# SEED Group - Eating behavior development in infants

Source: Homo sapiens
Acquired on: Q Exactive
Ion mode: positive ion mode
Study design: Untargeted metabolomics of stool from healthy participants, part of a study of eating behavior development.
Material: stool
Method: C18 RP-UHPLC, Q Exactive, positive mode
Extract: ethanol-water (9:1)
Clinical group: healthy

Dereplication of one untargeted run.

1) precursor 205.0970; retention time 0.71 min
S, >50%: [146.060 [C9H8NO+ loss of C2H5NO]; 188.070 [C11H10NO2+ loss of NH3]]
W, <15%: [118.065 [C8H8N+ loss of C3H5NO2]; 132.081 [C9H10N+ loss of C2H3NO2]; 144.081 [C10H10N+ loss of CH3NO2]; 147.063; 159.092 [C10H11N2+ loss of CH2O2]; 170.060 [C11H8NO+ loss of H2O + NH3]; 189.074; 201.007]
Assignment: [M+H]+ of Tryptophan (C11H12N2O2); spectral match. NC(Cc1c[nH]c2ccccc12)C(=O)O Could also be O=C(O)CNCc1c[nH]c2ccccc12.

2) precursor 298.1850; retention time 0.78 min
S, >50%: [89.060 [C4H9O2+]; 103.039 [C4H7O3+ loss of C8H21NO4]]
M, 15-50%: [87.044 [C4H7O2+]; 131.070 [C6H11O3+ loss of C6H17NO4]; 133.086; 207.123 [C9H19O5+ loss of C3H9NO2]; 253.128 [C10H21O7+ loss of C2H7N]]
W, <15%: [59.049 [C3H7O+]; 60.081; 70.065; 84.081; 86.096; 88.047; 90.063; 103.075 [C5H11O2+ loss of C7H17NO5]; 104.042; 107.070 [C4H11O3+ loss of C8H17NO4]; 121.065 [C8H9O+ loss of C4H19NO6]; 121.086 [C5H13O3+ loss of C7H15NO4]; 132.074; 134.089; 136.061; 147.065 [C6H11O4+ loss of C6H17NO3]; 163.096 [C7H15O4+ loss of C5H13NO3]; 175.096; 177.112 [C8H17O4+ loss of C4H11NO3]; 191.091; 235.117 [C10H19O6+ loss of C2H9NO]; 239.116; 254.132; 280.154; 298.182]
Assignment: Ion C12H28NO7+, likely [M+NH4]+ of C12H24O7; structure open.
Ranked candidates for C12H24O7 [M+NH4]+: CCOC(=O)COCCOCCOCCOCCO, p=0.48 | none of these, p=0.52

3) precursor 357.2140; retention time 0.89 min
S, >50%: [209.092 [C10H13N2O3+ loss of C6H16N2O2]; 226.119 [C10H16N3O3+ loss of C6H13NO2]; 357.214 [C16H29N4O5+ (precursor)]]
M, 15-50%: [70.065 [C4H8N+]; 84.081 [C5H10N+]; 86.096 [C5H12N+]; 129.102 [C6H13N2O+]; 139.087 [C7H11N2O+]; 167.082 [C8H11N2O2+ loss of C8H18N2O3]; 243.075; 244.129 [C10H18N3O4+ loss of C6H11NO]; 340.186 [C16H26N3O5+ loss of NH3]]
W, <15%: [72.081 [C4H10N+]; 84.044; 87.044 [C4H7O2+]; 89.060 [C4H9O2+]; 90.977; 95.085; 103.039 [C4H7O3+]; 110.071 [C5H8N3+]; 114.091; 116.071 [C5H10NO2+]; 121.065; 132.102 [C6H14NO2+]; 133.086; 181.097 [C9H13N2O2+ loss of C7H16N2O3]; 183.149; 198.124 [C9H16N3O2+ loss of C7H13NO3]; 216.055; 220.935; 227.102 [C10H15N2O4+ loss of C6H14N2O]; 234.065; 294.181 [C15H24N3O3+ loss of CH5NO2]; 306.945; 311.207 [C15H27N4O3+ loss of CH2O2]; 339.205]
Assignment: Ion formula C16H29N4O5+; adduct and structure open. Likely class: Carboxylic acids and derivatives.

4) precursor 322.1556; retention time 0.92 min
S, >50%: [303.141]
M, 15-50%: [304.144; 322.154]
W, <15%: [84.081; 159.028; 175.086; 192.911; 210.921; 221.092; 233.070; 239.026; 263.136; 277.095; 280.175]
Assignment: No annotation.

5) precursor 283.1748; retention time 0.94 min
S, >50%: [89.060 [C4H9O2+ loss of C8H18O5]]
M, 15-50%: [133.086]
W, <15%: [55.055; 57.070; 69.070; 70.065; 71.049; 71.086; 81.070; 83.061; 83.086; 84.081; 85.101; 86.096; 87.044 [C4H7O2+ loss of C8H20O5]; 93.070; 95.085; 97.065; 97.101; 103.039; 103.075; 105.070; 107.070; 107.086; 109.101; 121.065; 121.101; 135.117; 149.132; 177.112 [C8H17O4+ loss of C4H10O3]; 220.071; 221.102; 239.149 [C10H23O6+ loss of C2H4O]; 247.242; 266.138; 283.173 [C12H27O7+ (precursor)]]
Assignment: [M+H]+ of C12H26O7. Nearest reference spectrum Hexaethylene glycol, OCCOCCOCCOCCOCCOCCO; the fit is partial, so an isomer is as likely.

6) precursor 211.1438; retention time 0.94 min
S, >50%: [148.112 [C10H14N+ loss of CH5NO2]; 175.123 [C11H15N2+ loss of 2 H2O]]
M, 15-50%: [84.960; 86.096 [C5H12N+ loss of C6H7NO2]; 194.117 [C11H16NO2+ loss of NH3]; 211.144 [C11H19N2O2+ (precursor)]]
W, <15%: [55.055; 56.965; 69.070 [C5H9+ loss of C6H10N2O2]; 70.065 [C4H8N+ loss of C7H11NO2]; 72.081 [C4H10N+ loss of C7H9NO2]; 82.065; 84.081 [C5H10N+ loss of C6H9NO2]; 85.029; 86.060 [C4H8NO+ loss of C7H11NO]; 87.044 [C4H7O2+ loss of C7H12N2]; 88.076 [C4H10NO+ loss of C7H9NO]; 95.085 [C7H11+ loss of C4H8N2O2]; 98.060; 120.081 [C8H10N+ loss of C3H9NO2]; 124.076 [C7H10NO+ loss of C4H9NO]; 138.091 [C8H12NO+ loss of C3H7NO]; 149.116; 150.091 [C9H12NO+ loss of C2H7NO]; 162.113; 164.107 [C10H14NO+ loss of CH5NO]; 165.007; 165.101; 166.122 [C10H16NO+ loss of CH3NO]; 175.955; 176.107 [C11H14NO+ loss of H2O + NH3]; 176.125; 182.997; 192.101; 193.134 [C11H17N2O+ loss of H2O]; 201.007]
Assignment: Ion formula C11H19N2O2+; adduct and structure open.

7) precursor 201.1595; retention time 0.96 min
S, >50%: [128.107 [C7H14NO+ loss of C3H7NO]; 145.133 [C7H17N2O+ loss of C3H4O]]
M, 15-50%: [72.081 [C4H10N+ loss of C6H11NO2]; 86.096 [C5H12N+ loss of C5H9NO2]; 113.964; 131.974; 142.123 [C8H16NO+ loss of C2H5NO]; 184.133 [C10H18NO2+ loss of NH3]; 201.159 [C10H21N2O2+ (precursor)]]
W, <15%: [55.935; 56.965; 57.034; 69.070; 70.065; 72.045; 72.937; 84.081 [C5H10N+ loss of C5H11NO2]; 84.960; 86.060 [C4H8NO+ loss of C6H13NO]; 90.948; 108.958; 113.976; 127.123; 129.110; 131.987; 138.091; 146.137; 159.149 [C8H19N2O+ loss of C2H2O]; 177.979; 177.993; 179.000; 182.118; 184.005; 195.000; 195.044; 196.003]
Assignment: Ion formula C10H21N2O2+; adduct and structure open.

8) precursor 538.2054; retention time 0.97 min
S, >50%: [116.071 [C5H10NO2+]; 311.105 [C14H19N2O4S+]]
M, 15-50%: [70.065 [C4H8N+]; 180.066 [C9H10NO3+]; 182.063 [C9H12NOS+]; 208.060 [C10H10NO4+]; 246.097 [C10H16NO6+]; 263.102 [C13H15N2O4+]; 339.102 [C11H19N2O10+ loss of C10H17NOS]; 341.116 [C15H21N2O5S+ loss of C6H15NO6]; 351.101 [C12H19N2O10+ loss of C9H17NOS]; 359.128; 454.163 [C20H28N3O7S+ loss of CH8O4]]
W, <15%: [86.096 [C5H12N+]; 104.053 [C4H10NS+]; 113.148; 134.060 [C8H8NO+]; 167.080; 182.080; 192.065 [C10H10NO3+]; 203.081 [C11H11N2O2+]; 210.075 [C10H12NO4+]; 212.074 [C10H14NO2S+]; 220.060 [C11H10NO4+]; 225.088 [C10H13N2O4+]; 228.086 [C10H14NO5+]; 247.107 [C13H15N2O3+]; 275.101 [C14H15N2O4+]; 362.678; 368.128; 369.111; 377.136 [C15H25N2O7S+ loss of C6H11NO4]; 387.123 [C16H23N2O7S+ loss of C5H13NO4]; 404.853; 457.339; 515.381]
Assignment: Ion C21H36N3O11S+, likely [M+H]+ of C21H35N3O11S; structure open.
Ranked candidates for C21H35N3O11S [M+H]+: CSCCC(NC(=O)C(CCC(=O)O)NCC(=O)C(O)C(O)C(O)CO)C(=O)N1CCCC1C(=O)O (in silico), p=0.21 | none of these, p=0.79

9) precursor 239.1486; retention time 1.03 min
S, >50%: [89.060 [C4H9O2+ loss of C6H14O4]]
M, 15-50%: [133.086]
W, <15%: [56.965; 70.065; 71.049 [C4H7O+ loss of C6H16O5]; 73.029 [C3H5O2+ loss of C7H18O4]; 84.081; 84.960; 86.096; 87.044; 90.063; 107.070; 117.055; 126.055; 151.097; 177.112; 190.075; 195.065; 195.123 [C8H19O5+ loss of C2H4O]; 216.054; 216.950; 222.111; 230.034; 234.065; 234.960; 239.147 [C10H23O6+ (precursor)]]
Assignment: Ion formula C10H23O6+; adduct and structure open.

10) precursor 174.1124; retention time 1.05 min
S, >50%: [57.070 [C4H9+ loss of C4H7NO3]; 86.060 [C4H8NO+ loss of C4H8O2]; 90.055 [C3H8NO2+ loss of C5H8O]; 156.102 [C8H14NO2+ loss of H2O]]
M, 15-50%: [56.965; 84.960; 85.065 [C5H9O+ loss of C3H7NO2]; 86.096 [C5H12N+ loss of C3H4O3]; 104.071 [C4H10NO2+ loss of C4H6O]; 114.091 [C6H12NO+ loss of C2H4O2]; 128.107 [C7H14NO+ loss of CH2O2]; 146.060; 174.113 [C8H16NO3+ (precursor)]]
W, <15%: [69.070 [C5H9+ loss of C3H7NO3]; 70.065 [C4H8N+ loss of C4H8O3]; 71.049 [C4H7O+ loss of C4H9NO2]; 72.045 [C3H6NO+ loss of C5H10O2]; 72.081 [C4H10N+ loss of C4H6O3]; 84.081 [C5H10N+ loss of C3H6O3]; 87.044 [C4H7O2+ loss of C4H9NO]; 92.950; 97.065 [C6H9O+ loss of C2H7NO2]; 100.076 [C5H10NO+ loss of C3H6O2]; 100.991; 102.970; 119.002; 128.143; 131.118; 132.903; 138.049; 146.996; 148.112; 156.138; 157.076; 158.060; 165.007]
Assignment: Ion C8H16NO3+, likely [M+H]+ of C8H15NO3; structure open.

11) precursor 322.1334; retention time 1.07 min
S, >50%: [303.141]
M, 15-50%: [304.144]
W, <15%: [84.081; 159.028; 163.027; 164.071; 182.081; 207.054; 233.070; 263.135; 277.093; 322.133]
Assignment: Unknown.

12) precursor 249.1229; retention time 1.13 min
S, >50%: [158.096 [C11H12N+ loss of C2H5NO3]; 172.076 [C11H10NO+ loss of C2H7NO2]; 214.086 [C13H12NO2+ loss of H2O + NH3]; 232.097 [C13H14NO3+ loss of NH3]]
M, 15-50%: [84.960; 144.081 [C10H10N+ loss of C3H7NO3]; 168.081 [C12H10N+ loss of CH7NO3]; 188.070 [C11H10NO2+ loss of C2H7NO]; 192.911; 222.056; 226.954; 227.023; 231.113 [C13H15N2O2+ loss of H2O]]
W, <15%: [56.965; 72.081 [C4H10N+ loss of C9H7NO3]; 86.096 [C5H12N+ loss of C8H5NO3]; 102.970; 128.107 [C7H14NO+ loss of C6H3NO2]; 130.065 [C9H8N+ loss of C4H9NO3]; 154.065 [C11H8N+ loss of C2H9NO3]; 174.900; 183.033; 186.091 [C12H12NO+ loss of CH5NO2]; 196.075 [C13H10NO+ loss of 2 H2O + NH3]; 201.048; 202.086 [C12H12NO2+ loss of CH5NO]; 203.022; 203.938; 208.943; 210.921; 220.906; 220.926; 233.100; 238.915; 245.033; 249.123 [C13H17N2O3+ (precursor)]]
Assignment: Ion C13H17N2O3+, likely [M+H]+ of C13H16N2O3; structure open.
Ranked candidates for C13H16N2O3 [M+H]+: 2-amino-3-[2-(2-hydroxyethyl)-1H-indol-3-yl]propanoic acid, NC(Cc1c(CCO)[nH]c2ccccc12)C(=O)O, p=0.19 | NC(CC12OCCC1Nc1ccccc12)C(=O)O, p=0.03 | NC(CC12CCOC1Nc1ccccc12)C(=O)O, p=0.03 | none of these, p=0.75

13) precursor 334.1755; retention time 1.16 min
S, >50%: [86.096 [C5H12N+]; 175.087 [C10H11N2O+ loss of C7H13NO3]; 221.092 [C11H13N2O3+ loss of C6H11NO]]
M, 15-50%: [158.060 [C10H8NO+ loss of C7H16N2O3]; 203.081 [C11H11N2O2+ loss of C6H13NO2]]
W, <15%: [130.065 [C9H8N+]; 132.044; 148.075; 157.076 [C10H9N2+ loss of C7H15NO4]; 159.092 [C10H11N2+ loss of C7H13NO4]; 171.113; 176.090; 186.055; 204.066 [C11H10NO3+ loss of C6H14N2O]; 222.095; 233.070; 272.176; 299.137; 316.165; 334.176 [C17H24N3O4+ (precursor)]]
Assignment: Ion C17H24N3O4+, likely [M+H]+ of C17H23N3O4; structure open. Likely class: Carboxylic acids and derivatives.
Ranked candidates for C17H23N3O4 [M+H]+: CC(C)CC(N)C(=O)NC(CC1C(=O)Nc2ccccc21)C(=O)O (in silico), p=0.11 | none of these, p=0.89

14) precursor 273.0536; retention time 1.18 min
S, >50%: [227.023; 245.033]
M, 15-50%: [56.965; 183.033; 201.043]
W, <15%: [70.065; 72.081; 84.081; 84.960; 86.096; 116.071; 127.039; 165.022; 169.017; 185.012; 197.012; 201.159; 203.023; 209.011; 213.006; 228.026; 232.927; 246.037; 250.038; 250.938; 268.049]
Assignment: No annotation.

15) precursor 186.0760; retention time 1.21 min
S, >50%: [126.055 [C6H8NO2+ loss of C2H4O2]]
M, 15-50%: [84.044 [C4H6NO+ loss of C4H6O3]; 84.960; 86.096 [C5H12N+ loss of C3O4]; 144.065 [C6H10NO3+ loss of C2H2O]]
W, <15%: [55.935; 56.965; 60.045 [C2H6NO+ loss of C6H6O3]; 70.065 [C4H8N+ loss of C4H4O4]; 84.081 [C5H10N+ loss of C3H2O4]; 90.948; 96.044 [C5H6NO+ loss of C3H6O3]; 97.029; 98.060 [C5H8NO+ loss of C3H4O3]; 102.970; 105.935; 107.049 [C7H7O+ loss of CH5NO3]; 113.964; 114.055 [C5H8NO2+ loss of C3H4O2]; 120.981; 123.945; 124.039 [C6H6NO2+ loss of C2H6O2]; 127.039 [C6H7O3+ loss of C2H5NO]; 127.059; 128.107; 128.951; 140.107; 140.143; 145.134; 163.940; 168.066 [C8H10NO3+ loss of H2O]; 168.138; 170.154; 172.983; 181.951; 186.076 [C8H12NO4+ (precursor)]]
Assignment: Ion formula C8H12NO4+; adduct and structure open.
Ranked candidates for C8H13NO5 [M+H-H2O]+: CC(=O)NC1C2OCC(O2)C(O)C1O, p=0.17 | none of these, p=0.83

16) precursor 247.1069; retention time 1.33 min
S, >50%: [156.081 [C11H10N+ loss of C2H5NO3]]
M, 15-50%: [107.049 [C7H7O+ loss of C6H8N2O2]; 174.091 [C11H12NO+ loss of C2H3NO2]; 230.081 [C13H12NO3+ loss of NH3]]
W, <15%: [56.965; 70.065 [C4H8N+ loss of C9H7NO3]; 72.081 [C4H10N+ loss of C9H5NO3]; 84.081; 86.096; 114.091; 116.070; 129.070 [C10H9+ loss of C3H6N2O3]; 130.065 [C9H8N+ loss of C4H7NO3]; 131.118; 132.081 [C9H10N+ loss of C4H5NO3]; 144.081 [C10H10N+ loss of C3H5NO3]; 146.060 [C9H8NO+ loss of C4H7NO2]; 157.084; 160.076 [C10H10NO+ loss of C3H5NO2]; 162.984; 168.081 [C12H10N+ loss of CH5NO3]; 170.060 [C11H8NO+ loss of C2H7NO2]; 173.012; 180.995; 183.092; 184.075 [C12H10NO+ loss of CH5NO2]; 188.071 [C11H10NO2+ loss of C2H5NO]; 194.975; 201.007; 201.160; 202.086 [C12H12NO2+ loss of CH3NO]; 202.163; 212.071 [C13H10NO2+ loss of H2O + NH3]; 219.018; 229.097 [C13H13N2O2+ loss of H2O]; 247.107 [C13H15N2O3+ (precursor)]]
Assignment: Ion C13H15N2O3+, likely [M+H]+ of C13H14N2O3; structure open.
Ranked candidates for C13H14N2O3 [M+H]+: O=C(O)C1Cc2c([nH]c3ccccc23)C(CO)N1, p=0.43 | 2-amino-5-(1H-indol-3-yl)-4-oxopentanoic acid, NC(CC(=O)Cc1c[nH]c2ccccc12)C(=O)O, p=0.04 | none of these, p=0.53

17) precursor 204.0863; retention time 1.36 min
S, >50%: [84.044 [C4H6NO+ loss of C4H8O4]; 107.049 [C7H7O+ loss of CH7NO4]; 126.055 [C6H8NO2+ loss of C2H6O3]]
M, 15-50%: [55.935; 56.965; 60.045 [C2H6NO+ loss of C6H8O4]; 70.065 [C4H8N+ loss of C4H6O5]; 84.081 [C5H10N+ loss of C3H4O5]; 84.960; 86.096 [C5H12N+ loss of C3H2O5]; 121.065; 138.055 [C7H8NO2+ loss of CH6O3]; 144.065 [C6H10NO3+ loss of C2H4O2]; 179.986]
W, <15%: [55.055 [C4H7+ loss of C4H7NO5]; 69.070 [C5H9+ loss of C3H5NO5]; 72.081 [C4H10N+ loss of C4H4O5]; 72.937; 81.070 [C6H9+ loss of C2H5NO5]; 85.028 [C4H5O2+ loss of C4H9NO3]; 95.049 [C6H7O+ loss of C2H7NO4]; 95.086 [C7H11+ loss of CH3NO5]; 97.028 [C5H5O2+ loss of C3H9NO3]; 98.060 [C5H8NO+ loss of C3H6O4]; 102.970; 132.102 [C6H14NO2+ loss of C2O3]; 146.061; 162.076 [C6H12NO4+ loss of C2H2O]; 162.113; 175.028; 180.992; 185.137; 186.076 [C8H12NO4+ loss of H2O]; 188.071; 193.966; 201.992]
Assignment: Ion formula C8H14NO5+; adduct and structure open.

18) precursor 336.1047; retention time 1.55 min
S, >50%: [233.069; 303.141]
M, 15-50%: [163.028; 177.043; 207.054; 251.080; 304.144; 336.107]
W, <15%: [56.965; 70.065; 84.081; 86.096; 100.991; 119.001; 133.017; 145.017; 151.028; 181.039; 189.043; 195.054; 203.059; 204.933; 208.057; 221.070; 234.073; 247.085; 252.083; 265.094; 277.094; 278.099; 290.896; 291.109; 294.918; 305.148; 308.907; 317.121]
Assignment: Not annotated.
